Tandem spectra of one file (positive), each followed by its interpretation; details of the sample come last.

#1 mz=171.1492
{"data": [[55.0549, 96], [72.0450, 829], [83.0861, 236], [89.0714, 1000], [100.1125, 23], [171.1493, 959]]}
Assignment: C9H19N2O+; most likely C9H18N2O as [M+H]+. No structure assigned. Estimated probability 0.90. tR 45 s.
Candidates for C9H18N2O [M+H]+, with the chance of each: 3-Cyclohexyl-1,1-dimethylurea, CN(C)C(=O)NC1CCCCC1 14% | not listed 86%
Peak assignments: 171.1493: precursor | 89.0714: C3H9N2O+ loss of C6H10 | 83.0861: C6H11+ loss of C3H8N2O | 72.0450: C3H6NO+ loss of C6H13N | 55.0549: C4H7+

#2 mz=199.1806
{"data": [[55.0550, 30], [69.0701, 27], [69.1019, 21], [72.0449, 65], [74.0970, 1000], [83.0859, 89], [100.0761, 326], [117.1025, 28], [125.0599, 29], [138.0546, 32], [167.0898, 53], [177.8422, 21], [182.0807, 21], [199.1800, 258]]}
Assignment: C11H23N2O+; most likely C11H22N2O as [M+H]+. No structure assigned. Estimated probability 0.95. tR 80 s.
Candidates for C11H22N2O [M+H]+, with the chance of each: 3-cyclohexyl-1,1-diethylurea, CCN(CC)C(=O)NC1CCCCC1 20% | not listed 80%
Peak assignments: 199.1800: precursor | 100.0761: C5H10NO+ loss of C6H13N | 83.0859: C6H11+ | 74.0970: C4H12N+ | 72.0449: C3H6NO+

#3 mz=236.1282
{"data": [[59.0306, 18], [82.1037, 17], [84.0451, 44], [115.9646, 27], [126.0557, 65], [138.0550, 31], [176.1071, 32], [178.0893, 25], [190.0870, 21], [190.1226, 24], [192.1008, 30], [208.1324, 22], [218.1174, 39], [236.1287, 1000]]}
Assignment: The ion is C13H18NO3+. Estimated probability 0.95. tR 46 s.
Candidates for C13H17NO3 [M+H]+, with the chance of each: Virosine B, O=C1C=C2CC3C(O)CC2(O1)C1CCCCN31 13% | C=CCN1C(=O)C2(C)C3CCC(O3)C2(C)C1=O 5% | Cladosporiumin I, CC1CC=CC(=C2C(=O)NC(C(C)C)C2=O)O1 4% | not listed 78%
Peak assignments: 236.1287: precursor | 218.1174: C13H16NO2+ loss of H2O | 190.1226: C12H16NO+ loss of CH2O2 | 190.0870: C11H12NO2+ loss of C2H6O | 176.1071: C11H14NO+ loss of C2H4O2 | 138.0550: C7H8NO2+ loss of C6H10O | 126.0557: C6H8NO2+ | 84.0451: C4H6NO+

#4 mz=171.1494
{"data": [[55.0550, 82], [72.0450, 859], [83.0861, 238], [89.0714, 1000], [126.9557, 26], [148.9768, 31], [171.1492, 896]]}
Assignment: C9H19N2O+; most likely C9H18N2O as [M+H]+. No structure assigned. Estimated probability 0.90. tR 51 s.
Candidates for C9H18N2O [M+H]+, with the chance of each: 3-Cyclohexyl-1,1-dimethylurea, CN(C)C(=O)NC1CCCCC1 14% | not listed 86%
Peak assignments: 171.1492: precursor | 89.0714: C3H9N2O+ loss of C6H10 | 83.0861: C6H11+ loss of C3H8N2O | 72.0450: C3H6NO+ loss of C6H13N | 55.0550: C4H7+

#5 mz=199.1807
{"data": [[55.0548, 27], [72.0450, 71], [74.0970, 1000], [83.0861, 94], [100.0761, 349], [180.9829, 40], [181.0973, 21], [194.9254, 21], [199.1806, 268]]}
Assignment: C11H23N2O+; most likely C11H22N2O as [M+H]+. No structure assigned. Likely class: Organic carbonic acids and derivatives. Estimated probability 0.95. tR 51 s.
Candidates for C11H22N2O [M+H]+, with the chance of each: 3-cyclohexyl-1,1-diethylurea, CCN(CC)C(=O)NC1CCCCC1 20% | not listed 80%
Peak assignments: 199.1806: precursor | 100.0761: C5H10NO+ loss of C6H13N | 83.0861: C6H11+ | 74.0970: C4H12N+ | 72.0450: C3H6NO+

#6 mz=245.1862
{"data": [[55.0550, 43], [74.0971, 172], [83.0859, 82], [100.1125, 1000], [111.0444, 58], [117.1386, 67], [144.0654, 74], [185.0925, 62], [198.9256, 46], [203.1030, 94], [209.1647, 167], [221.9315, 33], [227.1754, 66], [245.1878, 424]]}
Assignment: C12H25N2O3+; most likely C12H24N2O3 as [M+H]+. No structure assigned. Estimated probability 0.95. tR 73 s.
Candidates for C12H24N2O3 [M+H]+, with the chance of each: 6-(6-aminohexylamino)-6-oxohexanoic acid, NCCCCCCNC(=O)CCCCC(=O)O (in silico) 22% | not listed 78%
Peak assignments: 245.1878: precursor | 227.1754: C12H23N2O2+ loss of H2O | 209.1647: C12H21N2O+ loss of 2 H2O | 144.0654: C6H10NO3+ | 117.1386: C6H17N2+ | 111.0444: C6H7O2+ | 100.1125: C6H14N+ | 83.0859: C6H11+ | 74.0971: C4H12N+ | 55.0550: C4H7+

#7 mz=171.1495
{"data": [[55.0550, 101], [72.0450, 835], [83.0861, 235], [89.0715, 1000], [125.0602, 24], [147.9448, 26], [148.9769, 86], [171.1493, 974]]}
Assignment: C9H19N2O+; most likely C9H18N2O as [M+H]+. No structure assigned. Estimated probability 0.91. tR 57 s.
Candidates for C9H18N2O [M+H]+, with the chance of each: 3-Cyclohexyl-1,1-dimethylurea, CN(C)C(=O)NC1CCCCC1 14% | not listed 86%
Peak assignments: 171.1493: precursor | 89.0715: C3H9N2O+ loss of C6H10 | 83.0861: C6H11+ loss of C3H8N2O | 72.0450: C3H6NO+ loss of C6H13N | 55.0550: C4H7+

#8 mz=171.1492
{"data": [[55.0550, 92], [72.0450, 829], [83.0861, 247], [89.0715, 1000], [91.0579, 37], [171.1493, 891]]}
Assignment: C9H19N2O+; most likely C9H18N2O as [M+H]+. No structure assigned. Estimated probability 0.90. tR 10 s.
Candidates for C9H18N2O [M+H]+, with the chance of each: 3-Cyclohexyl-1,1-dimethylurea, CN(C)C(=O)NC1CCCCC1 14% | not listed 86%
Peak assignments: 171.1493: precursor | 89.0715: C3H9N2O+ loss of C6H10 | 83.0861: C6H11+ loss of C3H8N2O | 72.0450: C3H6NO+ loss of C6H13N | 55.0550: C4H7+

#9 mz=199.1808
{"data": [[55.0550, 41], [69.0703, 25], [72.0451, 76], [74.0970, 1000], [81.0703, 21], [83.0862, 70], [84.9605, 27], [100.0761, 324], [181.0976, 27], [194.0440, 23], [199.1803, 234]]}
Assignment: C11H23N2O+; most likely C11H22N2O as [M+H]+. No structure assigned. Likely class: Organic carbonic acids and derivatives. Estimated probability 0.96. tR 63 s.
Candidates for C11H22N2O [M+H]+, with the chance of each: 3-cyclohexyl-1,1-diethylurea, CCN(CC)C(=O)NC1CCCCC1 20% | not listed 80%
Peak assignments: 199.1803: precursor | 100.0761: C5H10NO+ loss of C6H13N | 83.0862: C6H11+ | 74.0970: C4H12N+ | 72.0451: C3H6NO+ | 55.0550: C4H7+

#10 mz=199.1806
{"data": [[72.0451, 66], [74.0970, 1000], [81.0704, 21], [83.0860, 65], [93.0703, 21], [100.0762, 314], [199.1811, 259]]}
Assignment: C11H23N2O+; most likely C11H22N2O as [M+H]+. No structure assigned. Likely class: Organic carbonic acids and derivatives. Estimated probability 0.96. tR 86 s.
Candidates for C11H22N2O [M+H]+, with the chance of each: 3-cyclohexyl-1,1-diethylurea, CCN(CC)C(=O)NC1CCCCC1 20% | not listed 80%
Peak assignments: 199.1811: precursor | 100.0762: C5H10NO+ loss of C6H13N | 83.0860: C6H11+ | 74.0970: C4H12N+ | 72.0451: C3H6NO+

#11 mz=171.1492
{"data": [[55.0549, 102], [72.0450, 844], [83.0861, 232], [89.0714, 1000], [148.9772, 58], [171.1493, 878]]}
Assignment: C9H19N2O+; most likely C9H18N2O as [M+H]+. No structure assigned. Estimated probability 0.90. tR 27 s.
Candidates for C9H18N2O [M+H]+, with the chance of each: 3-Cyclohexyl-1,1-dimethylurea, CN(C)C(=O)NC1CCCCC1 14% | not listed 86%
Peak assignments: 171.1493: precursor | 89.0714: C3H9N2O+ loss of C6H10 | 83.0861: C6H11+ loss of C3H8N2O | 72.0450: C3H6NO+ loss of C6H13N | 55.0549: C4H7+

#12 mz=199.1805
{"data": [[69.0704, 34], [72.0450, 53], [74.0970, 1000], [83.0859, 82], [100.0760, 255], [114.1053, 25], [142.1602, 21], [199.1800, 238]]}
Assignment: C11H23N2O+; most likely C11H22N2O as [M+H]+. No structure assigned. Likely class: Organic carbonic acids and derivatives. Estimated probability 0.96. tR 17 s.
Candidates for C11H22N2O [M+H]+, with the chance of each: 3-cyclohexyl-1,1-diethylurea, CCN(CC)C(=O)NC1CCCCC1 20% | not listed 80%
Peak assignments: 199.1800: precursor | 100.0760: C5H10NO+ loss of C6H13N | 83.0859: C6H11+ | 74.0970: C4H12N+ | 72.0450: C3H6NO+

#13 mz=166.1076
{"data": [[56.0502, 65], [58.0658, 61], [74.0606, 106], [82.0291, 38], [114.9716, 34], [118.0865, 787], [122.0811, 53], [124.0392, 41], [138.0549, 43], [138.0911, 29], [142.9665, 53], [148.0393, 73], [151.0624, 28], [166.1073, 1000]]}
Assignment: The ion is C6H16NO4+. Estimated probability 1.00. tR 75 s.
Candidates for C6H15NO4 [M+H]+, with the chance of each: 2-hydroxy-N,N-bis(2-hydroxyethyl)ethanamine oxide, [O-][N+](CCO)(CCO)CCO 45% | not listed 55%
Peak assignments: 166.1073: precursor | 122.0811: C4H12NO3+ loss of C2H4O | 118.0865: C5H12NO2+ loss of CH4O2 | 82.0291: C4H4NO+ loss of C2H12O3 | 74.0606: C3H8NO+ loss of C3H8O3 | 58.0658: C3H8N+ | 56.0502: C3H6N+

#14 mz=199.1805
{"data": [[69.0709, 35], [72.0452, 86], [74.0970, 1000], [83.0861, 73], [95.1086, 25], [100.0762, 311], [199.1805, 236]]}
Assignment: C11H23N2O+; most likely C11H22N2O as [M+H]+. No structure assigned. Likely class: Organic carbonic acids and derivatives. Estimated probability 0.96. tR 11 s.
Candidates for C11H22N2O [M+H]+, with the chance of each: 3-cyclohexyl-1,1-diethylurea, CCN(CC)C(=O)NC1CCCCC1 20% | not listed 80%
Peak assignments: 199.1805: precursor | 100.0762: C5H10NO+ loss of C6H13N | 83.0861: C6H11+ | 74.0970: C4H12N+ | 72.0452: C3H6NO+

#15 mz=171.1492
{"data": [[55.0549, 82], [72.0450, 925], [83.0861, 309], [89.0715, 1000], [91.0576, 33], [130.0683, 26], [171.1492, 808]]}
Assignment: C9H19N2O+; most likely C9H18N2O as [M+H]+. No structure assigned. Estimated probability 0.90. tR 16 s.
Candidates for C9H18N2O [M+H]+, with the chance of each: 3-Cyclohexyl-1,1-dimethylurea, CN(C)C(=O)NC1CCCCC1 14% | not listed 86%
Peak assignments: 171.1492: precursor | 89.0715: C3H9N2O+ loss of C6H10 | 83.0861: C6H11+ loss of C3H8N2O | 72.0450: C3H6NO+ loss of C6H13N | 55.0549: C4H7+

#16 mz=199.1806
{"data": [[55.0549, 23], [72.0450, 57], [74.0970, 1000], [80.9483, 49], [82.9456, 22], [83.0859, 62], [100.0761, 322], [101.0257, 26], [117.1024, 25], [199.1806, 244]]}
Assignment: C11H23N2O+; most likely C11H22N2O as [M+H]+. No structure assigned. Likely class: Organic carbonic acids and derivatives. Estimated probability 0.96. tR 45 s.
Candidates for C11H22N2O [M+H]+, with the chance of each: 3-cyclohexyl-1,1-diethylurea, CCN(CC)C(=O)NC1CCCCC1 20% | not listed 80%
Peak assignments: 199.1806: precursor | 100.0761: C5H10NO+ loss of C6H13N | 83.0859: C6H11+ | 74.0970: C4H12N+ | 72.0450: C3H6NO+

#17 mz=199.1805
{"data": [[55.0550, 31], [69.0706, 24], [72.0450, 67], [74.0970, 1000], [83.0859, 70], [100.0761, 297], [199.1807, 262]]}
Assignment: C11H23N2O+; most likely C11H22N2O as [M+H]+. No structure assigned. Estimated probability 0.96. tR 22 s.
Candidates for C11H22N2O [M+H]+, with the chance of each: 3-cyclohexyl-1,1-diethylurea, CCN(CC)C(=O)NC1CCCCC1 20% | not listed 80%
Peak assignments: 199.1807: precursor | 100.0761: C5H10NO+ loss of C6H13N | 83.0859: C6H11+ | 74.0970: C4H12N+ | 72.0450: C3H6NO+

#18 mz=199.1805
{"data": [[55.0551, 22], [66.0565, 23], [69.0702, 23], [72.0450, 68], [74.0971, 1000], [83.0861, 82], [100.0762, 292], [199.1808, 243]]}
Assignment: C11H23N2O+; most likely C11H22N2O as [M+H]+. No structure assigned. Likely class: Organic carbonic acids and derivatives. Estimated probability 0.96. tR 6 s.
Candidates for C11H22N2O [M+H]+, with the chance of each: 3-cyclohexyl-1,1-diethylurea, CCN(CC)C(=O)NC1CCCCC1 20% | not listed 80%
Peak assignments: 199.1808: precursor | 100.0762: C5H10NO+ loss of C6H13N | 83.0861: C6H11+ | 74.0971: C4H12N+ | 72.0450: C3H6NO+

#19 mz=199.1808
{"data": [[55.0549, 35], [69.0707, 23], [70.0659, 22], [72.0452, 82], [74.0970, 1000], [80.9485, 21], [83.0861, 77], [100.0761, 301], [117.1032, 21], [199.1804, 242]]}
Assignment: C11H23N2O+; most likely C11H22N2O as [M+H]+. No structure assigned. Likely class: Organic carbonic acids and derivatives. Estimated probability 0.96. tR 68 s.
Candidates for C11H22N2O [M+H]+, with the chance of each: 3-cyclohexyl-1,1-diethylurea, CCN(CC)C(=O)NC1CCCCC1 20% | not listed 80%
Peak assignments: 199.1804: precursor | 100.0761: C5H10NO+ loss of C6H13N | 83.0861: C6H11+ | 74.0970: C4H12N+ | 72.0452: C3H6NO+

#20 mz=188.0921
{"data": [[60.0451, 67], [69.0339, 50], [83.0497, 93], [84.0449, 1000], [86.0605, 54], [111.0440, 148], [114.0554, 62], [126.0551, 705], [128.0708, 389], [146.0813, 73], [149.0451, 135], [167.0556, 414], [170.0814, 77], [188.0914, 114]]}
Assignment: The ion is C8H14NO4+. Likely class: Organooxygen compounds. Estimated probability 1.00. tR 73 s.
Candidates for C8H15NO5 [M+H-H2O]+, with the chance of each: 2-(Acetylamino)-2,6-Dideoxy-Alpha-Galactopyranose, CC(=O)NC1C(O)OC(C)C(O)C1O 30% | 3-acetamido-3,6-dideoxy-glucose, CC(=O)NC1C(O)C(C)OC(O)C1O 17% | not listed 53%
Peak assignments: 188.0914: precursor | 170.0814: C8H12NO3+ loss of H2O | 146.0813: C6H12NO3+ loss of C2H2O | 128.0708: C6H10NO2+ loss of C2H4O2 | 126.0551: C6H8NO2+ loss of C2H6O2 | 114.0554: C5H8NO2+ loss of C3H6O2 | 111.0440: C6H7O2+ loss of C2H7NO2 | 86.0605: C4H8NO+ | 84.0449: C4H6NO+ | 83.0497: C5H7O+ | 69.0339: C4H5O+ | 60.0451: C2H6NO+

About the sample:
Source given for the study: environmental samples
Mass spectrometer: Q Exactive HF
Preparation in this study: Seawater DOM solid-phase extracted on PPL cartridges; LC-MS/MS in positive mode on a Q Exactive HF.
Method: LC-MS/MS positive mode, Q Exactive HF
Extract: PPL solid-phase extraction
Material: seawater dissolved organic matter
Setting: incubation experiment E3
Title: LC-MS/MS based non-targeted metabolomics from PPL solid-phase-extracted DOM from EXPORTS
